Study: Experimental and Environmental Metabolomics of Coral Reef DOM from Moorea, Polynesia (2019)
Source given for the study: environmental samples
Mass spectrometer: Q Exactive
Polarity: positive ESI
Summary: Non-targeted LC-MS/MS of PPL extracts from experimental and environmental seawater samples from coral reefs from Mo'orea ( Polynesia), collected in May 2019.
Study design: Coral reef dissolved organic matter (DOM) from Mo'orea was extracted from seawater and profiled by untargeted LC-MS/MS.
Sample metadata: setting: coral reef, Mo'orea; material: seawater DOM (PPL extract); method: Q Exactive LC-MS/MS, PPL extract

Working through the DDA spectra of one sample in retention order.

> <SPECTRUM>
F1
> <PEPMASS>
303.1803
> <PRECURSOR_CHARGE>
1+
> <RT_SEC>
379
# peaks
peak_mz: 83.0493; intensity: 78; assignment: C5H7O+
peak_mz: 85.0649; intensity: 100; assignment: C5H9O+
peak_mz: 101.0598; intensity: 59; assignment: C5H9O2+
peak_mz: 103.0754; intensity: 30; assignment: C5H11O2+
peak_mz: 111.0441; intensity: 78; assignment: C6H7O2+
peak_mz: 129.0546; intensity: 71
peak_mz: 147.0652; intensity: 50; assignment: C6H11O4+
peak_mz: 195.1017; intensity: 3
peak_mz: 201.1121; intensity: 5; assignment: C10H17O4+
peak_mz: 213.1120; intensity: 16; assignment: C11H17O4+
peak_mz: 231.1228; intensity: 65; assignment: C11H19O5+
-> Likely formula C15H26O6 ([M+H]+, ion C15H27O6+). (p = 0.90)

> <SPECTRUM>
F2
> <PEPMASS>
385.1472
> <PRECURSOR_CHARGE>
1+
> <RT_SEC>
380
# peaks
peak_mz: 93.0702; intensity: 4; assignment: C7H9+
peak_mz: 95.0491; intensity: 3; assignment: C6H7O+
peak_mz: 107.0856; intensity: 5; assignment: C8H11+
peak_mz: 109.0649; intensity: 6; assignment: C7H9O+
peak_mz: 117.0911; intensity: 15; assignment: C6H13O2+
peak_mz: 118.0944; intensity: 7
peak_mz: 121.1014; intensity: 4; assignment: C9H13+
peak_mz: 123.0805; intensity: 5; assignment: C8H11O+
peak_mz: 175.1327; intensity: 4; assignment: C9H19O3+
peak_mz: 195.0630; intensity: 21; assignment: C8H12NaO4+
peak_mz: 213.0734; intensity: 31; assignment: C8H14NaO5+
peak_mz: 281.0996; intensity: 28; assignment: C12H18NaO6+
peak_mz: 286.1510; intensity: 4
peak_mz: 293.2024; intensity: 7
peak_mz: 299.1101; intensity: 25; assignment: C12H20NaO7+
peak_mz: 304.1618; intensity: 6
peak_mz: 322.1718; intensity: 4
peak_mz: 332.1567; intensity: 6
peak_mz: 350.1680; intensity: 11
peak_mz: 368.1793; intensity: 7
peak_mz: 368.2717; intensity: 7
peak_mz: 385.1466; intensity: 100; assignment: C16H26NaO9+ (precursor)
-> Likely formula C16H26O9 ([M+Na]+, ion C16H26NaO9+). (p = 0.97).
Chance of each structure for C16H26O9 [M+Na]+: CC(O)CC(=O)OC(C)CC(=O)OC(C)CC(=O)OC(C)CC(=O)O, p=0.46 | CCC(O)C(=O)OC(CC)C(=O)OC(CC)C(=O)OC(CC)C(=O)O, p=0.04 | something else, p=0.50

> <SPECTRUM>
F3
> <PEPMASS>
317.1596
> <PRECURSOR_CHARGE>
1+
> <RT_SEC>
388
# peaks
peak_mz: 99.0441; intensity: 100; assignment: C5H7O2+
peak_mz: 101.0598; intensity: 8; assignment: C5H9O2+
peak_mz: 111.0441; intensity: 13; assignment: C6H7O2+
peak_mz: 117.0547; intensity: 7; assignment: C5H9O3+
peak_mz: 129.0547; intensity: 15
peak_mz: 147.0653; intensity: 11; assignment: C6H11O4+
peak_mz: 171.1018; intensity: 27; assignment: C9H15O3+
peak_mz: 201.1120; intensity: 7; assignment: C10H17O4+
peak_mz: 264.1675; intensity: 4
peak_mz: 282.1779; intensity: 5
-> Ion formula C15H25O7+; adduct and structure open. (p = 0.98)

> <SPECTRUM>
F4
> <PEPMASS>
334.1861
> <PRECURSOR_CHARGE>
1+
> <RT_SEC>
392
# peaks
peak_mz: 99.0441; intensity: 100; assignment: C5H7O2+
peak_mz: 101.0598; intensity: 8; assignment: C5H9O2+
peak_mz: 111.0441; intensity: 16; assignment: C6H7O2+
peak_mz: 117.0546; intensity: 13; assignment: C5H9O3+
peak_mz: 129.0546; intensity: 23
peak_mz: 147.0652; intensity: 17; assignment: C6H11O4+
peak_mz: 171.1016; intensity: 43; assignment: C9H15O3+
peak_mz: 183.1017; intensity: 3
peak_mz: 201.1121; intensity: 16; assignment: C10H17O4+
peak_mz: 227.0915; intensity: 4
peak_mz: 299.1493; intensity: 5; assignment: C15H23O6+
-> Likely formula C15H24O7 ([M+NH4]+, ion C15H28NO7+). (p = 1.00)

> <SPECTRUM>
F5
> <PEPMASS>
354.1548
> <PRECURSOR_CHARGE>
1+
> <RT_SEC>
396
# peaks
peak_mz: 83.0493; intensity: 4; assignment: C5H7O+
peak_mz: 101.0598; intensity: 19; assignment: C5H9O2+
peak_mz: 108.0444; intensity: 10; assignment: C6H6NO+
peak_mz: 111.0441; intensity: 25; assignment: C6H7O2+
peak_mz: 129.0547; intensity: 30
peak_mz: 136.0394; intensity: 17; assignment: C7H6NO2+
peak_mz: 147.0653; intensity: 24; assignment: C6H11O4+
peak_mz: 154.0500; intensity: 63; assignment: C7H8NO3+
peak_mz: 166.0501; intensity: 7; assignment: C8H8NO3+
peak_mz: 183.1021; intensity: 5; assignment: C10H15O3+
peak_mz: 201.1121; intensity: 15; assignment: C10H17O4+
peak_mz: 208.0970; intensity: 100; assignment: C11H14NO3+
peak_mz: 245.1541; intensity: 4
peak_mz: 273.1488; intensity: 7
peak_mz: 291.1591; intensity: 7
peak_mz: 301.1435; intensity: 5
peak_mz: 319.1541; intensity: 14
peak_mz: 319.1909; intensity: 5
peak_mz: 337.1648; intensity: 13
-> Ion formula C17H24NO7+; adduct and structure open. (p = 1.00)

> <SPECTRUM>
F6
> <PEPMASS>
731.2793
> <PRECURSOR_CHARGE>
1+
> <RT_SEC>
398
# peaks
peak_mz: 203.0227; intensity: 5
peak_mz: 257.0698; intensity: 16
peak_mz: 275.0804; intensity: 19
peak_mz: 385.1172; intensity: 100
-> Not annotated.

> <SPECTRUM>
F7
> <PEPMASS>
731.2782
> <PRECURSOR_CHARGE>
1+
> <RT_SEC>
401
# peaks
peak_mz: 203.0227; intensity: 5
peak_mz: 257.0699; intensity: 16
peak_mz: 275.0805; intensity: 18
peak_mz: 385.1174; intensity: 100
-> Unassigned.

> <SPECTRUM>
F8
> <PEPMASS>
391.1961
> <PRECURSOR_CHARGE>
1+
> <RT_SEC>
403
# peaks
peak_mz: 83.0492; intensity: 8; assignment: C5H7O+
peak_mz: 101.0597; intensity: 19; assignment: C5H9O2+
peak_mz: 111.0440; intensity: 42; assignment: C6H7O2+
peak_mz: 129.0545; intensity: 27
peak_mz: 147.0651; intensity: 11; assignment: C6H11O4+
peak_mz: 155.0702; intensity: 37; assignment: C8H11O3+
peak_mz: 173.0808; intensity: 100; assignment: C8H13O4+
peak_mz: 183.1015; intensity: 8; assignment: C10H15O3+
peak_mz: 201.1120; intensity: 28; assignment: C10H17O4+
peak_mz: 227.1276; intensity: 4; assignment: C12H19O4+
peak_mz: 245.1384; intensity: 8; assignment: C12H21O5+
peak_mz: 373.1858; intensity: 28; assignment: C18H29O8+
-> Likely formula C18H30O9 ([M+H]+, ion C18H31O9+). (p = 1.00)
